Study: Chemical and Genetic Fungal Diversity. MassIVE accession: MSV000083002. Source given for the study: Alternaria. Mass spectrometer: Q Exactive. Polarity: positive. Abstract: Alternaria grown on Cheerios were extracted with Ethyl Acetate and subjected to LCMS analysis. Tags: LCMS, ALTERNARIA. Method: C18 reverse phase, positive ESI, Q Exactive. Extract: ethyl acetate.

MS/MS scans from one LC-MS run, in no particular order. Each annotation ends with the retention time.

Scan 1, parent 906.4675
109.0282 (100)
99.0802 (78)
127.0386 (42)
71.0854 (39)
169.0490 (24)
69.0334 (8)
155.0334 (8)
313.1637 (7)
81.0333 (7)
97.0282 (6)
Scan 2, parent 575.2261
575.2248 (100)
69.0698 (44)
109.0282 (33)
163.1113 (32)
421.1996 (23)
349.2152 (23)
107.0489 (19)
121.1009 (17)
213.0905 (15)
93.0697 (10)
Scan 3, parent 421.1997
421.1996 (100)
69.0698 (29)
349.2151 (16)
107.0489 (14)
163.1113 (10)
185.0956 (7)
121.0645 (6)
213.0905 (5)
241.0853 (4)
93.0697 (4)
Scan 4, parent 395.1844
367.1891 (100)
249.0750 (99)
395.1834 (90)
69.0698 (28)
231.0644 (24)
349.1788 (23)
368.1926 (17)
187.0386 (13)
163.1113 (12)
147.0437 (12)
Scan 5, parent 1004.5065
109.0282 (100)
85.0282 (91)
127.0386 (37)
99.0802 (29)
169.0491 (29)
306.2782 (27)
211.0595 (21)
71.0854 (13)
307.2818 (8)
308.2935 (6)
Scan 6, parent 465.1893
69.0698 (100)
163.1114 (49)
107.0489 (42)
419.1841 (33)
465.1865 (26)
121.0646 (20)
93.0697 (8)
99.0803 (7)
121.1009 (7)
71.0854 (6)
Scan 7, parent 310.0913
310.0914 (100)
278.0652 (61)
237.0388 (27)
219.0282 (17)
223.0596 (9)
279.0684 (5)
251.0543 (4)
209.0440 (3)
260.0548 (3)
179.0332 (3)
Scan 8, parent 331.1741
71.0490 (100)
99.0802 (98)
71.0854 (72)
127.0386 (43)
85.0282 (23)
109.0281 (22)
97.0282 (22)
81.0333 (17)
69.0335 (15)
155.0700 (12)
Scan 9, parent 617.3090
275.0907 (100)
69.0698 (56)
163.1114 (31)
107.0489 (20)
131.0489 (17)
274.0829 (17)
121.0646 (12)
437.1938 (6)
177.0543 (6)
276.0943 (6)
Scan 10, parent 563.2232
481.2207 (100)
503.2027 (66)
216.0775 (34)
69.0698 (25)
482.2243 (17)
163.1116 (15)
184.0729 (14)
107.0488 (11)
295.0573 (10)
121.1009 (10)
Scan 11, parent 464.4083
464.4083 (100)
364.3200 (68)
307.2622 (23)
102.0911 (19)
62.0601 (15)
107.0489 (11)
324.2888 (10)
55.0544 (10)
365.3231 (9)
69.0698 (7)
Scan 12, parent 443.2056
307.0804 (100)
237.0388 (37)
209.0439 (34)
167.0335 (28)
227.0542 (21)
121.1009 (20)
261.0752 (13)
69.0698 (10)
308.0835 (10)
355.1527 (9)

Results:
1 (906.4675): Likely formula C43H68O19 ([M+NH4]+, ion C43H72NO19+). RT 8.9 min.
Peak assignments: 313.1637 C16H25O6+; 169.0490 C8H9O4+; 155.0334 C7H7O4+; 127.0386 C6H7O3+; 109.0282 C6H5O2+; 99.0802 C6H11O+; 97.0282 C5H5O2+; 81.0333 C5H5O+; 71.0854 C5H11+; 69.0334 C4H5O+
2 (575.2261): Ion formula probably C33H35O9+. (p = 0.65). RT 6.7 min.
Peak assignments: 575.2248 precursor; 421.1996 C26H29O5+; 349.2152 C24H29O2+; 213.0905 C14H13O2+; 163.1113 C11H15O+; 121.1009 C9H13+; 109.0282 C6H5O2+; 107.0489 C7H7O+; 93.0697 C7H9+; 69.0698 C5H9+
3 (421.1997): Likely formula C26H28O5 ([M+H]+, ion C26H29O5+). (p = 0.93). RT 7.1 min.
Peak assignments: 421.1996 precursor; 349.2151 C24H29O2+; 241.0853 C15H13O3+; 213.0905 C14H13O2+; 185.0956 C13H13O+; 163.1113 C11H15O+; 121.0645 C8H9O+; 107.0489 C7H7O+; 93.0697 C7H9+; 69.0698 C5H9+
4 (395.1844): Ion formula probably C24H27O5+. RT 6.6 min.
Peak assignments: 395.1834 precursor; 367.1891 C23H27O4+; 349.1788 C23H25O3+; 249.0750 C13H13O5+; 231.0644 C13H11O4+; 187.0386 C11H7O3+; 163.1113 C11H15O+; 147.0437 C9H7O2+; 69.0698 C5H9+
5 (1004.5065): The ion is C48H78NO21+. RT 8.8 min.
Peak assignments: 308.2935 C20H38NO+; 306.2782 C20H36NO+; 211.0595 C10H11O5+; 169.0491 C8H9O4+; 127.0386 C6H7O3+; 109.0282 C6H5O2+; 99.0802 C6H11O+; 85.0282 C4H5O2+; 71.0854 C5H11+
6 (465.1893): Ion formula probably C27H29O7+. RT 6.9 min.
Peak assignments: 465.1865 precursor; 419.1841 C26H27O5+; 163.1114 C11H15O+; 121.1009 C9H13+; 121.0646 C8H9O+; 107.0489 C7H7O+; 99.0803 C6H11O+; 93.0697 C7H9+; 71.0854 C5H11+; 69.0698 C5H9+
7 (310.0913): Ion C14H16NO7+; neutral C14H15NO7, RDBE 8; structure open. RT 7.2 min.
Peak assignments: 310.0914 precursor; 278.0652 C13H12NO6+; 260.0548 C13H10NO5+; 251.0543 C12H11O6+; 237.0388 C11H9O6+; 223.0596 C11H11O5+; 219.0282 C11H7O5+; 209.0440 C10H9O5+; 179.0332 C9H7O4+
8 (331.1741): The ion is C16H27O7+. RT 7.2 min.
Peak assignments: 155.0700 C8H11O3+; 127.0386 C6H7O3+; 109.0281 C6H5O2+; 99.0802 C6H11O+; 97.0282 C5H5O2+; 85.0282 C4H5O2+; 81.0333 C5H5O+; 71.0854 C5H11+; 71.0490 C4H7O+; 69.0335 C4H5O+
9 (617.3090): Ion C37H45O8+; neutral C37H44O8, RDBE 16; structure open. RT 7.6 min.
Peak assignments: 437.1938 C26H29O6+; 275.0907 C15H15O5+; 274.0829 C15H14O5+•; 177.0543 C10H9O3+; 163.1114 C11H15O+; 131.0489 C9H7O+; 121.0646 C8H9O+; 107.0489 C7H7O+; 69.0698 C5H9+
10 (563.2232): Likely formula C30H36O9 ([M+Na]+, ion C30H36NaO9+). (p = 0.98). RT 6.6 min.
Peak assignments: 503.2027 C28H32NaO7+; 481.2207 C28H33O7+; 295.0573 C15H12NaO5+; 216.0775 C13H12O3+•; 184.0729 C9H12O4+•; 163.1116 C11H15O+; 121.1009 C9H13+; 107.0488 C7H7O+; 69.0698 C5H9+
11 (464.4083): Ion formula probably C29H54NO3+. Class: Fatty Acyls. (p = 0.82). RT 7.0 min.
Peak assignments: 464.4083 precursor; 364.3200 C23H42NO2+; 324.2888 C20H38NO2+; 307.2622 C20H35O2+; 107.0489 C7H7O+; 102.0911 C5H12NO+; 69.0698 C5H9+; 62.0601 C2H8NO+; 55.0544 C4H7+
12 (443.2056): Ion formula probably C25H31O7+. (p = 0.79). RT 6.6 min.
Peak assignments: 355.1527 C21H23O5+; 307.0804 C15H15O7+; 261.0752 C14H13O5+; 237.0388 C11H9O6+; 227.0542 C10H11O6+; 209.0439 C10H9O5+; 167.0335 C8H7O4+; 121.1009 C9H13+; 69.0698 C5H9+
